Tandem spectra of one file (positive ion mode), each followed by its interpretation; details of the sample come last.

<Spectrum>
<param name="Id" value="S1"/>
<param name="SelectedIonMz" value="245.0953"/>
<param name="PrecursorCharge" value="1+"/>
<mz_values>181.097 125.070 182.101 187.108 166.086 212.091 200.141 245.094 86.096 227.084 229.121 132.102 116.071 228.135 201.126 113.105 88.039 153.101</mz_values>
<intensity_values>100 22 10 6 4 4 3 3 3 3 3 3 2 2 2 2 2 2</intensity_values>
<ion>"C9H13N2O2+ (loss of CH4OS)" "C6H9N2O+" "" "C8H15N2O3+ (loss of C2H2S)" "" "" "" "C10H17N2O3S+ (precursor)" "" "" "" "" "" "" "" "" "" ""</ion>
</Spectrum>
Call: C10H17N2O3S+; most likely C10H16N2O3S as [M+H]+. No structure assigned. Likely class: Carboxylic acids and derivatives. Retention 33 s.
Chance of each structure for C10H16N2O3S [M+H]+: Cyclo(L-Pro-OMet), C[S+]([O-])CCC1NC(=O)C2CCCN2C1=O, p=0.41; other, p=0.59

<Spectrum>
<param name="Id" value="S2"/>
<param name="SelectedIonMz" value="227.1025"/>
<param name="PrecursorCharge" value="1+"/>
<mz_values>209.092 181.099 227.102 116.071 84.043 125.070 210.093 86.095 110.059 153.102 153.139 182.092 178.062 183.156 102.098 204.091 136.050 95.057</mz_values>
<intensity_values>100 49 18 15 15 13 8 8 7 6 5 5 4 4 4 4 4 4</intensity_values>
<ion>"C10H13N2O3+ (loss of H2O)" "" "C10H15N2O4+ (precursor)" "C5H10NO2+" "C4H6NO+" "C6H9N2O+" "" "" "C6H8NO+" "C8H13N2O+ (loss of C2H2O3)" "" "" "" "" "" "" "" ""</ion>
</Spectrum>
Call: C10H15N2O4+; most likely C10H14N2O4 as [M+H]+. No structure assigned. Likely class: Carboxylic acids and derivatives. Retention 35 s.
Chance of each structure for C10H14N2O4 [M+H]+: Cyclo(Pro-Glu), O=C(O)CCC1NC(=O)C2CCCN2C1=O, p=0.36; PyroGlu-Pro, O=C1CCC(C(=O)N2CCCC2C(=O)O)N1, p=0.03; other, p=0.61

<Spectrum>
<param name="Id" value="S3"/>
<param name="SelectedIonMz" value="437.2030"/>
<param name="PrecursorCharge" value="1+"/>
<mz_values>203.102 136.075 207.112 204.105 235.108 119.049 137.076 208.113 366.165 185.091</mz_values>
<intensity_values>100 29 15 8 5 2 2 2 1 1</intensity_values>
<ion>"C8H15N2O4+" "C8H10NO+" "C11H15N2O2+" "" "C12H15N2O3+" "" "" "" "" ""</ion>
</Spectrum>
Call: C20H29N4O7+; most likely C20H28N4O7 as [M+H]+. No structure assigned. Likely class: Polypeptides. Retention 38 s.
Chance of each structure for C20H28N4O7 [M+H]+: CC(N)C(=O)NC(Cc1ccc(O)cc1)C(=O)N1CCCC1C(=O)NC(CO)C(=O)O (in silico), p=0.21; other, p=0.79

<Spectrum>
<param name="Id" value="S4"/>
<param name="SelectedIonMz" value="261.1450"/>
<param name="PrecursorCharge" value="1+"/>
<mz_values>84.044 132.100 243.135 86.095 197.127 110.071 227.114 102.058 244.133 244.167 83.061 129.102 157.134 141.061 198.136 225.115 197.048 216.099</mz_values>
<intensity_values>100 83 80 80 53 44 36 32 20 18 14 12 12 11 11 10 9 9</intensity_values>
<ion>"C4H6NO+" "" "C11H19N2O4+ (loss of H2O)" "C5H12N+" "C10H17N2O2+ (loss of CH2O2 + H2O)" "" "C11H17NO4+•" "" "" "" "C4H7N2+" "C6H13N2O+" "C8H17N2O+" "" "" "" "" ""</ion>
</Spectrum>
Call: C11H21N2O5+; most likely C11H20N2O5 as [M+H]+. No structure assigned. Likely class: Carboxylic acids and derivatives. Retention 40 s.
Chance of each structure for C11H20N2O5 [M+H]+: Glu-Leu, CC(C)CC(NC(=O)C(N)CCC(=O)O)C(=O)O, p=0.30; glutamylisoleucine, CCC(C)C(NC(=O)C(N)CCC(=O)O)C(=O)O, p=0.07; other, p=0.63

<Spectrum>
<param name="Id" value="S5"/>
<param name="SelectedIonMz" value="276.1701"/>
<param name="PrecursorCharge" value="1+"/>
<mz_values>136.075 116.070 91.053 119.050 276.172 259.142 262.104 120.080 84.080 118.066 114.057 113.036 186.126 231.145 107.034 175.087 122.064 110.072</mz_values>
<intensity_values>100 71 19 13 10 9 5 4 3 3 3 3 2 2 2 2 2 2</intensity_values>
<ion>"C8H10NO+" "C5H10NO2+" "C7H7+" "" "C15H22N3O2+ (precursor)" "C15H19N2O2+ (loss of NH3)" "" "C8H10N+" "" "" "" "" "" "" "" "" "" ""</ion>
</Spectrum>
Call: C15H22N3O2+; most likely C15H21N3O2 as [M+H]+. No structure assigned. Likely class: Carboxylic acids and derivatives. Retention 41 s.
Chance of each structure for C15H21N3O2 [M+H]+: 3-(4-aminobutyl)-6-benzylpiperazine-2,5-dione, NCCCCC1NC(=O)C(Cc2ccccc2)NC1=O, p=0.22; CC(C)C1(C)N=C(C(N)Cc2ccc(O)cc2)NC1=O, p=0.06; other, p=0.72

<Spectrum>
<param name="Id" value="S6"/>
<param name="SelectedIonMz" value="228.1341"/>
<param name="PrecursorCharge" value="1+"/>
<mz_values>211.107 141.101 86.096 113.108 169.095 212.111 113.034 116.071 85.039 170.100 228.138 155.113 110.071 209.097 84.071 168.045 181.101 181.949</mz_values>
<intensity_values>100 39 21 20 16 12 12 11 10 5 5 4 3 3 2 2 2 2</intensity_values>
<ion>"C10H15N2O3+ (loss of NH3)" "C7H13N2O+ (loss of C3H5NO2)" "C5H12N+" "C6H13N2+" "C8H13N2O2+ (loss of C2H5NO)" "" "C4H5N2O2+" "C5H10NO2+" "C3H5N2O+" "" "" "" "" "" "" "" "" ""</ion>
</Spectrum>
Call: C10H18N3O3+; most likely C10H17N3O3 as [M+H]+. No structure assigned. Retention 43 s.
Chance of each structure for C10H17N3O3 [M+H]+: Cordycedipeptide A, CCC(C)C1NC(=O)C(CC(N)=O)NC1=O, p=0.39; CC(C)CC1NC(=O)C(CC(N)=O)NC1=O, p=0.20; other, p=0.41

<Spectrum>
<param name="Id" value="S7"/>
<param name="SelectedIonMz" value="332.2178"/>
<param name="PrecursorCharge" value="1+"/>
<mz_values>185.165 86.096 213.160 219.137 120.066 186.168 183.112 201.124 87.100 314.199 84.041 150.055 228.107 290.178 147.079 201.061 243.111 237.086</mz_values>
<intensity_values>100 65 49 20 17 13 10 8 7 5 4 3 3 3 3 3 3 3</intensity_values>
<ion>"C10H21N2O+" "C5H12N+" "C11H21N2O2+" "C14H19O2+" "C4H10NO3+" "" "C9H15N2O2+" "C9H17N2O3+" "" "" "" "" "" "" "" "" "" ""</ion>
</Spectrum>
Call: C15H30N3O5+; most likely C15H29N3O5 as [M+H]+. No structure assigned. Retention 45 s.
Chance of each structure for C15H29N3O5 [M+H]+: Ile-Val-Thr, CCC(C)C(N)C(=O)NC(C(=O)NC(C(=O)O)C(C)O)C(C)C, p=0.26; Leu-Val-Thr, CC(C)CC(N)C(=O)NC(C(=O)NC(C(=O)O)C(C)O)C(C)C, p=0.21; other, p=0.53

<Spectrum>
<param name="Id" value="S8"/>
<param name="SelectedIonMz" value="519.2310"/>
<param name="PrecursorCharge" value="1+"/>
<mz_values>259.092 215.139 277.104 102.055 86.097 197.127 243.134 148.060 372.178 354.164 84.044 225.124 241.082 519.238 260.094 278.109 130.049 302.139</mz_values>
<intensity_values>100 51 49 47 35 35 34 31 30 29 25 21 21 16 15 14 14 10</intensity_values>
<ion>"C10H15N2O6+" "C10H19N2O3+" "C10H17N2O7+" "C4H8NO2+" "C5H12N+" "C10H17N2O2+" "C11H19N2O4+" "C5H10NO4+" "" "C16H24N3O6+" "C4H6NO+" "C11H17N2O3+" "C10H13N2O5+" "" "" "" "C5H8NO3+" ""</ion>
</Spectrum>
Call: C21H35N4O11+; most likely C21H34N4O11 as [M+H]+. No structure assigned. Likely class: Polypeptides. Retention 46 s.
Chance of each structure for C21H34N4O11 [M+H]+: CC(C)CC(NC(=O)C(N)CCC(=O)O)C(=O)NC(CCC(=O)O)C(=O)NC(CCC(=O)O)C(=O)O (in silico), p=0.15; other, p=0.85

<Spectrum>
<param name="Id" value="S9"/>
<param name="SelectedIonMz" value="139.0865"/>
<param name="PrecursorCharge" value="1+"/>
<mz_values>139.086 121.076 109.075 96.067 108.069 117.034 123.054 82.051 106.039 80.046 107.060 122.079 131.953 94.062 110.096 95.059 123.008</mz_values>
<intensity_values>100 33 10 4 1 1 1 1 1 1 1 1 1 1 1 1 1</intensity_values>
<ion>"C7H11N2O+ (precursor)" "C7H9N2+ (loss of H2O)" "C6H9N2+ (loss of CH2O)" "" "" "" "" "" "" "" "" "" "" "" "" "" ""</ion>
</Spectrum>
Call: C7H11N2O+; most likely C7H10N2O as [M+H]+. No structure assigned. Retention 47 s.
Chance of each structure for C7H10N2O [M+H]+: 2-(3-methylpyrazin-2-yl)ethanol, Cc1nccnc1CCO, p=0.30; 2-(6-methylpyrazin-2-yl)ethanol, Cc1cncc(CCO)n1, p=0.21; 2-(5-methylpyrazin-2-yl)ethanol, Cc1cnc(CCO)cn1, p=0.05; 3-(2-methyl-1H-imidazol-5-yl)prop-2-en-1-ol, Cc1ncc(C=CCO)[nH]1, p=0.03; other, p=0.41

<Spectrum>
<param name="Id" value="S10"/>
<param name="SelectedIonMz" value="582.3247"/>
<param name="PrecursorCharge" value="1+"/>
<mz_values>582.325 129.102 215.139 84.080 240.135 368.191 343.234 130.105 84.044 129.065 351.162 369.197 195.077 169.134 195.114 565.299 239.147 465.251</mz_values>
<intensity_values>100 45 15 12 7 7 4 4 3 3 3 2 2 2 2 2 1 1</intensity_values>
<ion>"C26H44N7O8+ (precursor)" "C6H13N2O+" "C10H19N2O3+" "C5H10N+" "" "C16H26N5O5+" "" "" "C4H6NO+" "C5H9N2O2+" "C11H23N6O7+" "" "C9H11N2O3+" "" "" "" "" ""</ion>
</Spectrum>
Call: C26H44N7O8+; most likely C26H43N7O8 as [M+H]+. No structure assigned. Retention 49 s.

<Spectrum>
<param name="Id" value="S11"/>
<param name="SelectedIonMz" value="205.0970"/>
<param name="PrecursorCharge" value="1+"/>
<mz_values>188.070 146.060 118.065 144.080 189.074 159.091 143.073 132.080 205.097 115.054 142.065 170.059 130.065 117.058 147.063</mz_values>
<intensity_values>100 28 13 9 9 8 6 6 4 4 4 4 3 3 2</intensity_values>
<ion>"C11H10NO2+ (loss of NH3)" "C9H8NO+ (loss of C2H5NO)" "C8H8N+ (loss of C3H5NO2)" "C10H10N+ (loss of CH3NO2)" "" "C10H11N2+ (loss of CH2O2)" "" "C9H10N+ (loss of C2H3NO2)" "C11H13N2O2+ (precursor)" "C9H7+ (loss of C2H6N2O2)" "C10H8N+ (loss of CH5NO2)" "C11H8NO+ (loss of H2O + NH3)" "C9H8N+ (loss of C2H5NO2)" "" ""</ion>
</Spectrum>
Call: C11H12N2O2, seen as [M+H]+. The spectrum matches Tryptophan, c1(CC(N)C(=O)O)c[nH]c2ccccc12 (MSI level 2). Could also be O=C(O)CNCc1c[nH]c2ccccc12. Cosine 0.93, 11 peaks. Retention 50 s.

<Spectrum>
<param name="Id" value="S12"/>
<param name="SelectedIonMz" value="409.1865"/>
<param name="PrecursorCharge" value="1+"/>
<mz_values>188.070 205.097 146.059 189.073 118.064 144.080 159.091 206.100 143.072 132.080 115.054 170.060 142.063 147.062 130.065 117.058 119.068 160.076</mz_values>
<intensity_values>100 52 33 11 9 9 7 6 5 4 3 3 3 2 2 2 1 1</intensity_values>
<ion>"C11H10NO2+" "C11H13N2O2+" "C9H8NO+" "" "C8H8N+" "C10H10N+" "C10H11N2+" "" "" "C9H10N+" "" "" "" "" "" "" "" ""</ion>
</Spectrum>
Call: The ion is C22H25N4O4+. Likely class: Indoles and derivatives. Retention 51 s.

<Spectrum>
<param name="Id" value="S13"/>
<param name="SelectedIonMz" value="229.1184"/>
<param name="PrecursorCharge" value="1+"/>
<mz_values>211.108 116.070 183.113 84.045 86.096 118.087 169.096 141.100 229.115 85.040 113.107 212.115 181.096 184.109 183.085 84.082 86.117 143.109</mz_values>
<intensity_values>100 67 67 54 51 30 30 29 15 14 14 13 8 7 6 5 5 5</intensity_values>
<ion>"C10H15N2O3+ (loss of H2O)" "C5H10NO2+" "C9H15N2O2+ (loss of CH2O2)" "C4H6NO+" "C5H12N+" "C5H12NO2+" "C8H13N2O2+ (loss of C2H4O2)" "" "C10H17N2O4+ (precursor)" "C3H5N2O+" "C6H13N2+" "C10H16N2O3+•" "C9H13N2O2+ (loss of CH4O2)" "" "" "" "" ""</ion>
</Spectrum>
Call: C10H17N2O4+; most likely C10H16N2O4 as [M+H]+. No structure assigned. Likely class: Carboxylic acids and derivatives. Retention 55 s.
Chance of each structure for C10H16N2O4 [M+H]+: 3-(3,6-dioxo-5-propan-2-ylpiperazin-2-yl)propanoic acid, CC(C)C1NC(=O)C(CCC(=O)O)NC1=O, p=0.07; Pyroglutamylvaline, CC(C)C(NC(=O)C1CCC(=O)N1)C(=O)O, p=0.05; other, p=0.88

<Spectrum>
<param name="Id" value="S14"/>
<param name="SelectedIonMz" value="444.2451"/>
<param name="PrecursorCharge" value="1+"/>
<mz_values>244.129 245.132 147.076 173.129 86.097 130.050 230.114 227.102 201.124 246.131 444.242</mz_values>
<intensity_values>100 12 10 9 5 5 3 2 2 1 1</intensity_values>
<ion>"C10H18N3O4+" "" "C5H11N2O3+" "C8H17N2O2+" "C5H12N+" "C5H8NO3+" "" "" "" "" "C19H34N5O7+ (precursor)"</ion>
</Spectrum>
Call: C19H34N5O7+; most likely C19H33N5O7 as [M+H]+. No structure assigned. Retention 56 s.
Chance of each structure for C19H33N5O7 [M+H]+: CCC(C)C(NC(=O)C(N)CO)C(=O)N1CCCC1C(=O)NC(CCC(N)=O)C(=O)O (in silico), p=0.13; CC(C)CC(NC(=O)C(N)CO)C(=O)N1CCCC1C(=O)NC(CCC(N)=O)C(=O)O (in silico), p=0.06; other, p=0.81

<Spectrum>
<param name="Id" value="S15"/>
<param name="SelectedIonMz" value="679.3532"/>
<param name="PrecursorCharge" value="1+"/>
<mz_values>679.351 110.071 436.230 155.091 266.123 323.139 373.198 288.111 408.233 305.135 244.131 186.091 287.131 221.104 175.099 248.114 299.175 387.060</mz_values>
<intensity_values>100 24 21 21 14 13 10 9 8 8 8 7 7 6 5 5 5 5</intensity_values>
<ion>"C29H47N10O9+ (precursor)" "C5H8N3+" "" "" "" "" "" "" "" "" "" "C12H12NO+" "" "C12H15NO3+•" "C11H13NO+•" "C11H14N5O2+" "C18H23N2O2+" "C18H13NO9+•"</ion>
</Spectrum>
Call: C29H47N10O9+; most likely C29H46N10O9 as [M+H]+. No structure assigned. Likely class: Polypeptides. Retention 58 s.
Chance of each structure for C29H46N10O9 [M+H]+: CC(C)CC(NC(=O)CNC(=O)C(CCC(N)=O)NC(=O)C(N)Cc1cnc[nH]1)C(=O)N1CCCC1C(=O)NC(CCC(N)=O)C(=O)O, p=0.19; CCC(C)C(NC(=O)CNC(=O)C(CCC(N)=O)NC(=O)C(N)Cc1cnc[nH]1)C(=O)N1CCCC1C(=O)NC(CCC(N)=O)C(=O)O (in silico), p=0.05; other, p=0.76

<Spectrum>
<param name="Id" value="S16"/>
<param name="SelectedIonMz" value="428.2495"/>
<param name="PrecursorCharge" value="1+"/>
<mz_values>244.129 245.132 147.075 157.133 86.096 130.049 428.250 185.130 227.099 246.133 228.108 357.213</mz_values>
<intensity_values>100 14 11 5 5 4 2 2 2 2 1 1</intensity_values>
<ion>"C10H18N3O4+" "" "C5H11N2O3+" "C8H17N2O+" "C5H12N+" "" "C19H34N5O6+ (precursor)" "" "" "" "" ""</ion>
</Spectrum>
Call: C19H34N5O6+; most likely C19H33N5O6 as [M+H]+. No structure assigned. Likely class: Polypeptides. Retention 58 s.
Chance of each structure for C19H33N5O6 [M+H]+: CCC(C)C(NC(=O)C(C)N)C(=O)N1CCCC1C(=O)NC(CCC(N)=O)C(=O)O (in silico), p=0.14; CC(C)CC(NC(=O)C(C)N)C(=O)N1CCCC1C(=O)NC(CCC(N)=O)C(=O)O (in silico), p=0.09; other, p=0.77

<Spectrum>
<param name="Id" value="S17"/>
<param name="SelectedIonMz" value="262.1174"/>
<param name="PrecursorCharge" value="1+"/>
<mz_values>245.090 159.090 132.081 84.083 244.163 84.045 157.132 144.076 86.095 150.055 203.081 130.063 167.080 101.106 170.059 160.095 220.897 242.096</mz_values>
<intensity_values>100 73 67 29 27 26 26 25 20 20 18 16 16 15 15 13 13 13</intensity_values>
<ion>"C13H13N2O3+ (loss of NH3)" "" "C9H10N+" "" "" "C4H6NO+" "" "C5H10N3O2+" "C5H12N+" "C8H8NO2+" "C11H11N2O2+ (loss of C2H5NO)" "" "C8H11N2O2+ (loss of C5H5NO)" "" "C11H8NO+ (loss of C2H8N2O2)" "" "" ""</ion>
</Spectrum>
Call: Trp-gly, NC(Cc1c[nH]c2ccccc12)C(=O)NCC(=O)O or a close isomer (C13H15N3O3, [M+H]+). Likely class: Carboxylic acids and derivatives. Retention 58 s.
Chance of each structure for C13H15N3O3 [M+H]+: Trp-gly, NC(Cc1c[nH]c2ccccc12)C(=O)NCC(=O)O, p=0.90; other, p=0.10

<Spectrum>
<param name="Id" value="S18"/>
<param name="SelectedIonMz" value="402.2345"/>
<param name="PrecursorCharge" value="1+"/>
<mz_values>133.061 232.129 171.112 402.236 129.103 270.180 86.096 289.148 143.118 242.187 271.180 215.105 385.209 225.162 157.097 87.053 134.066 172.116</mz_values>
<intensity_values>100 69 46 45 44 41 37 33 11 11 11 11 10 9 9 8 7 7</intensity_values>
<ion>"C4H9N2O3+" "C9H18N3O4+" "C8H15N2O2+" "C17H32N5O6+ (precursor)" "C6H13N2O+" "C13H24N3O3+" "C5H12N+" "C11H21N4O5+" "C7H15N2O+" "" "C15H21N5+•" "" "C17H29N4O6+ (loss of NH3)" "" "C7H13N2O2+" "" "" ""</ion>
</Spectrum>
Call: C17H32N5O6+; most likely C17H31N5O6 as [M+H]+. No structure assigned. Likely class: Polypeptides. Retention 61 s.
Chance of each structure for C17H31N5O6 [M+H]+: CCC(C)C(N)C(=O)NCC(=O)NC(C(=O)NC(CC(N)=O)C(=O)O)C(C)C (in silico), p=0.07; CC(C)CC(N)C(=O)NCC(=O)NC(C(=O)NC(CC(N)=O)C(=O)O)C(C)C (in silico), p=0.05; other, p=0.88

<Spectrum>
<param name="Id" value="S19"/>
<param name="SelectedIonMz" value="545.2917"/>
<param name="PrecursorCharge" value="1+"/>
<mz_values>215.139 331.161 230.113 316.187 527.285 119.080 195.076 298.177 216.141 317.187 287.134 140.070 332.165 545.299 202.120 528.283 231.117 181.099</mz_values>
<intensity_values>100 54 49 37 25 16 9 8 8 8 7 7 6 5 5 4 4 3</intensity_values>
<ion>"C10H19N2O3+" "C13H23N4O6+" "C9H16N3O4+" "C14H26N3O5+" "C23H39N6O8+ (loss of H2O)" "" "C9H11N2O3+" "" "" "C18H25N2O3+" "" "C7H10NO2+" "" "" "" "" "" ""</ion>
</Spectrum>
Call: C23H41N6O9+; most likely C23H40N6O9 as [M+H]+. No structure assigned. Likely class: Carboxylic acids and derivatives. Retention 61 s.
Chance of each structure for C23H40N6O9 [M+H]+: CC(C)C(NC(=O)C1CCCN1C(=O)C(NC(=O)C(CCC(N)=O)NC(=O)C(N)C(C)O)C(C)O)C(=O)O (in silico), p=0.22; other, p=0.78

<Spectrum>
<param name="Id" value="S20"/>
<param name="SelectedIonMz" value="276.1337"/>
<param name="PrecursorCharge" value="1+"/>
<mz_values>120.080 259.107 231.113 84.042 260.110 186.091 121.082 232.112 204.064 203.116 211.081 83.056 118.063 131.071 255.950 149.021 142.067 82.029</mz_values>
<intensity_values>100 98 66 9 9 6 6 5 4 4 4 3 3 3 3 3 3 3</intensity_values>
<ion>"C8H10N+" "C14H15N2O3+ (loss of NH3)" "C13H15N2O2+ (loss of CH3NO)" "" "" "C12H12NO+ (loss of C2H6N2O2)" "" "" "" "" "" "" "" "" "" "" "" ""</ion>
</Spectrum>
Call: The ion is C14H18N3O3+. Retention 71 s.
Chance of each structure for C14H17N3O3 [M+H]+: Cyclo(S-Phe-S-Gln), NC(=O)CCC1NC(=O)C(Cc2ccccc2)NC1=O, p=0.30; other, p=0.70

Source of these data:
Organism listed for the study: Homo sapiens
Instrument: maXis
Preparation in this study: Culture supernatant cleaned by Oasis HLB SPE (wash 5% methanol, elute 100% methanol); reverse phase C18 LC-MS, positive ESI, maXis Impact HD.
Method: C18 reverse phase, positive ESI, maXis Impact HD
Medium: tryptic soy broth
Strain: Streptococcus sp. BS21
Extract: SPE, 100% methanol elution
Setting: aerobic
Material: culture supernatant
Title: HMP cultures full set
Accession: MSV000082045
